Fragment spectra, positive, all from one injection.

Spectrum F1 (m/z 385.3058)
strong (>30%): 84.044 [C4H6NO+] 129.066 [C5H9N2O2+] 130.050 [C5H8NO3+]
medium (5-30%): 57.070 [C4H9+] 71.086 [C5H11+] 83.060 [C4H7N2+] 101.071 [C4H9N2O+] 147.077 [C5H11N2O3+] 256.264 [C16H34NO+]
weak (<5%): 81.070 [C6H9+] 85.101 [C6H13+] 95.086 [C7H11+] 102.055 [C4H8NO2+] 239.237 385.306 [C21H41N2O4+ precursor]
Result: [M+H]+, C21H40N2O4, CCCCCCCCCCCCCCCC(=O)NC(CCC(N)=O)C(=O)O, Gln-C16:0 [level 2] The spectrum does not place double bonds or branches. tR 471 s.

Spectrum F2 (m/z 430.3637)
strong (>30%): 84.044 [C4H6NO+] 129.066 [C5H9N2O2+] 130.050 [C5H8NO3+]
medium (5-30%): 57.070 [C4H9+] 83.060 [C4H7N2+] 101.071 [C4H9N2O+] 147.076 [C5H11N2O3+] 239.236 385.306 [C21H41N2O4+ loss of C2H7N]
weak (<5%): 71.085 [C5H11+] 91.063 95.085 [C7H11+] 256.264 368.279
Result: [M+NH4]+ of C23H44N2O4: N-Stearoyl glutamine, CCCCCCCCCCCCCCCCCC(=O)NC(CCC(N)=O)C(=O)O, or an isomer much like it. Class: Carboxylic acids and derivatives. tR 471 s.
Candidates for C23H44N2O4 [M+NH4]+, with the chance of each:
  N-Stearoyl glutamine, CCCCCCCCCCCCCCCCCC(=O)NC(CCC(N)=O)C(=O)O, p=0.28
  5-(ethylamino)-2-(hexadecanoylamino)-5-oxopentanoic acid, CCCCCCCCCCCCCCCC(=O)NC(CCC(=O)NCC)C(=O)O, p=0.06
  none of these, p=0.66

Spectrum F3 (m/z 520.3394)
strong (>30%): 86.096 [C5H12N+] 104.107 [C5H14NO+] 184.073 [C5H15NO4P+]
medium (5-30%): 60.081 [C3H10N+] 71.073 125.000 [C2H6O4P+] 520.337 [C26H51NO7P+ precursor]
weak (<5%): 63.946 71.979 81.070 130.837 275.905 369.053 372.916
Result: Fragments are those of a lysophosphatidylcholine. Mass fits LPC 18:2, C26H50NO7P, as [M+H]+. tR 473 s.

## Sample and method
Source: Mus musculus
MS platform: Q Exactive
Preparation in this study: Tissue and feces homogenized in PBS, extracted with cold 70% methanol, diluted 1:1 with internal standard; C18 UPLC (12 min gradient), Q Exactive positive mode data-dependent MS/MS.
Extract: 70% methanol
Material: liver
Data set: BAAT knockout mouse metabolome
Accession: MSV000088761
